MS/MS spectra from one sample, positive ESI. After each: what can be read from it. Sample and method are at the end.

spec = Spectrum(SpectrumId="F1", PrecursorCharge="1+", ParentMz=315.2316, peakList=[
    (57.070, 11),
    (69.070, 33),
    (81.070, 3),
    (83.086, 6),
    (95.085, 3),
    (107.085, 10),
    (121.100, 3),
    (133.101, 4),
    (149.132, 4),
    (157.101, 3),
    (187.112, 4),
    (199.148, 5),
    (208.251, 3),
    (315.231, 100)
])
Ion formula C21H31O2+; adduct and structure open. RT = 8.3 min.
Peaks: 57.070 C4H9+ | 69.070 C5H9+ | 81.070 C6H9+ | 83.086 C6H11+ | 95.085 C7H11+ | 107.085 C8H11+ | 121.100 C9H13+ loss of C12H18O2 | 133.101 C10H13+ loss of C11H18O2 | 149.132 C11H17+ loss of C10H14O2 | 157.101 C12H13+ loss of C9H18O2 | 187.112 C13H15O+ loss of C8H16O | 199.148 C15H19+ loss of C6H12O2 | 315.231 precursor
Chance of each structure for C21H30O2 [M+H]+: delta9-Tetrahydrocannabinol, CCCCCc1cc(O)c2c(c1)OC(C)(C)C1CCC(C)=CC21: 0.20 | none of these: 0.80

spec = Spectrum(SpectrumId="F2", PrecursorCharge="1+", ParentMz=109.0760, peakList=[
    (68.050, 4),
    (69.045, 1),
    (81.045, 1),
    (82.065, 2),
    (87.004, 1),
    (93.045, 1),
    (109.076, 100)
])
Ion formula C6H9N2+; adduct and structure open. RT = 11.7 min.
Peaks: 68.050 C4H6N+ loss of C2H3N | 69.045 C3H5N2+ loss of C3H4 | 81.045 C4H5N2+ loss of C2H4 | 82.065 C5H8N+ loss of HCN | 93.045 C5H5N2+ loss of CH4 | 109.076 precursor

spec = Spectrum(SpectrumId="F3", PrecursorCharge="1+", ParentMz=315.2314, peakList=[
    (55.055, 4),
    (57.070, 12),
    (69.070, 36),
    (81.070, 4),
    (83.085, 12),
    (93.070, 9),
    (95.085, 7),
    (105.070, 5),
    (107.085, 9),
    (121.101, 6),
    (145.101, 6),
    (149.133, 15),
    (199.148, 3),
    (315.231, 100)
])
Ion formula C21H31O2+; adduct and structure open. RT = 7.8 min.
Peaks: 55.055 C4H7+ | 57.070 C4H9+ | 69.070 C5H9+ | 81.070 C6H9+ | 83.085 C6H11+ | 93.070 C7H9+ | 95.085 C7H11+ | 105.070 C8H9+ | 107.085 C8H11+ | 121.101 C9H13+ loss of C12H18O2 | 145.101 C11H13+ loss of C10H18O2 | 149.133 C11H17+ loss of C10H14O2 | 199.148 C15H19+ loss of C6H12O2 | 315.231 precursor

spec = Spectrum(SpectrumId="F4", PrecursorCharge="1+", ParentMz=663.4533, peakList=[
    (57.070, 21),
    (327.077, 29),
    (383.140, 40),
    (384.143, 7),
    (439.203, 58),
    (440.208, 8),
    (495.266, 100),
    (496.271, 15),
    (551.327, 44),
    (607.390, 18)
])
Ion formula C42H64O4P+; adduct and structure open. Class: Organic phosphoric acids and derivatives. RT = 10.7 min.
Peaks: 57.070 C4H9+ | 327.077 C18H16O4P+ | 383.140 C22H24O4P+ | 439.203 C26H32O4P+ | 495.266 C30H40O4P+ loss of C12H24 | 551.327 C34H48O4P+ loss of C8H16 | 607.390 C38H56O4P+ loss of C4H8

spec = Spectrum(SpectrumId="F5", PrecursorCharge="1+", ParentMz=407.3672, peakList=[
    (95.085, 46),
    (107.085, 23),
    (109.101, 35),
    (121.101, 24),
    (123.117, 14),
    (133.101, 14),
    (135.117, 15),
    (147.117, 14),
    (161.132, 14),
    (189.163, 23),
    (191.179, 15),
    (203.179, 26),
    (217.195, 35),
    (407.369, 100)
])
Ion formula C30H47+; adduct and structure open. RT = 8.6 min.
Peaks: 95.085 C7H11+ | 107.085 C8H11+ | 109.101 C8H13+ | 121.101 C9H13+ | 123.117 C9H15+ | 133.101 C10H13+ | 135.117 C10H15+ | 147.117 C11H15+ | 161.132 C12H17+ | 189.163 C14H21+ | 191.179 C14H23+ | 203.179 C15H23+ | 217.195 C16H25+ loss of C14H22 | 407.369 precursor

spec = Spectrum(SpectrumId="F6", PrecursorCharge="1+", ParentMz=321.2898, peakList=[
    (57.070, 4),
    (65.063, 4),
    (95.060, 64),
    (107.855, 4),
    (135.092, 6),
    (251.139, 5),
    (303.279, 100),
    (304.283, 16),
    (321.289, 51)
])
Likely formula C20H36N2O ([M+H]+, ion C20H37N2O+). RT = 8.2 min.
Peaks: 57.070 C4H9+ | 95.060 C5H7N2+ | 135.092 C8H11N2+ loss of C12H26O | 303.279 C20H35N2+ loss of H2O | 321.289 precursor

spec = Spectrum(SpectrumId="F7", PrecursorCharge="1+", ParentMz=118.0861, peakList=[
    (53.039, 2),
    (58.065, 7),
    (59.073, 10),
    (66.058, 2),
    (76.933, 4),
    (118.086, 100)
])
Ion formula C5H12NO2+; adduct and structure open. RT = 10.1 min.
Peaks: 53.039 C4H5+ loss of CH7NO2 | 58.065 C3H8N+ loss of C2H4O2 | 118.086 precursor

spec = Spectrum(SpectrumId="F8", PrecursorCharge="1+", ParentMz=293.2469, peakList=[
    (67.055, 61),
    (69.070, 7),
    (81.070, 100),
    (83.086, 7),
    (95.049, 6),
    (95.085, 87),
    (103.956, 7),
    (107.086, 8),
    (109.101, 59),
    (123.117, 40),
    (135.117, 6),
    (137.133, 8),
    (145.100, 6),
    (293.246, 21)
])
Ion formula C19H33O2+; adduct and structure open. Class: Fatty Acyls. RT = 8.5 min.
Peaks: 67.055 C5H7+ | 69.070 C5H9+ | 81.070 C6H9+ | 83.086 C6H11+ | 95.049 C6H7O+ loss of C13H26O | 95.085 C7H11+ loss of C12H22O2 | 107.086 C8H11+ loss of C11H22O2 | 109.101 C8H13+ loss of C11H20O2 | 123.117 C9H15+ loss of C10H18O2 | 135.117 C10H15+ loss of C9H18O2 | 137.133 C10H17+ loss of C9H16O2 | 145.100 C11H13+ loss of C8H20O2 | 293.246 precursor

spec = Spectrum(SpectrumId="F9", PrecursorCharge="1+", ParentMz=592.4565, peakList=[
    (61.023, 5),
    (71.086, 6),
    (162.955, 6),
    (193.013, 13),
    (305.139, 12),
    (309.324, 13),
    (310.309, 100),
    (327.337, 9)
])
Ion formula C35H62NO6+; adduct and structure open. Class: Benzene and substituted derivatives. RT = 10.2 min.
Peaks: 71.086 C5H11+ | 193.013 C9H5O5+ | 305.139 C17H21O5+ | 310.309 C20H40NO+

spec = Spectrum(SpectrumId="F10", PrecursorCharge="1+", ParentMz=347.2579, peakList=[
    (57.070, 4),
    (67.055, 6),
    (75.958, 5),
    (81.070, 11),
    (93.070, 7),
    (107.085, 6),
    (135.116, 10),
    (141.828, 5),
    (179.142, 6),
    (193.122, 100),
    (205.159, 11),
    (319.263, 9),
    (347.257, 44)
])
Ion formula C22H35O3+; adduct and structure open. RT = 7.7 min.
Peaks: 57.070 C4H9+ | 67.055 C5H7+ | 81.070 C6H9+ | 93.070 C7H9+ | 107.085 C8H11+ | 135.116 C10H15+ | 179.142 C12H19O+ loss of C10H16O2 | 193.122 C12H17O2+ loss of C10H18O | 205.159 C14H21O+ loss of C8H14O2 | 319.263 C21H35O2+ loss of CO | 347.257 precursor

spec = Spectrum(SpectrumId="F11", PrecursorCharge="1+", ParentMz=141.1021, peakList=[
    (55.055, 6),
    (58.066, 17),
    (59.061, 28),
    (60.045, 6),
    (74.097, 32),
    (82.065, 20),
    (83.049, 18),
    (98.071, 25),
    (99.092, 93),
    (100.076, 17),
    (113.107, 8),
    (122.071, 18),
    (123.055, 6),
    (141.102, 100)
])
Ion formula C7H13N2O+; adduct and structure open. RT = 11.8 min.
Peaks: 55.055 C4H7+ loss of C3H6N2O | 58.066 C3H8N+ loss of C4H5NO | 59.061 C2H7N2+ loss of C5H6O | 60.045 C2H6NO+ loss of C5H7N | 74.097 C4H12N+ loss of C3HNO | 82.065 C5H8N+ loss of C2H5NO | 83.049 C5H7O+ loss of C2H6N2 | 99.092 C5H11N2+ loss of C2H2O | 100.076 C5H10NO+ loss of C2H3N | 113.107 C6H13N2+ loss of CO | 141.102 precursor

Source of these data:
Source given for the study: C57BL/6N
MS platform: Q Exactive
Preparation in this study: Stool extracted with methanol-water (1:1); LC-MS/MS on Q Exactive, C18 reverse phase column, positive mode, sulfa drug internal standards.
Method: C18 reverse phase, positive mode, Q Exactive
Time: pre sleep deprivation
Extract: methanol-water (1:1)
Latitude and longitude as deposited: 42.06 N, 87.67 W
Material: rodent bedding
Study: ONR Primary - Stool
Accession: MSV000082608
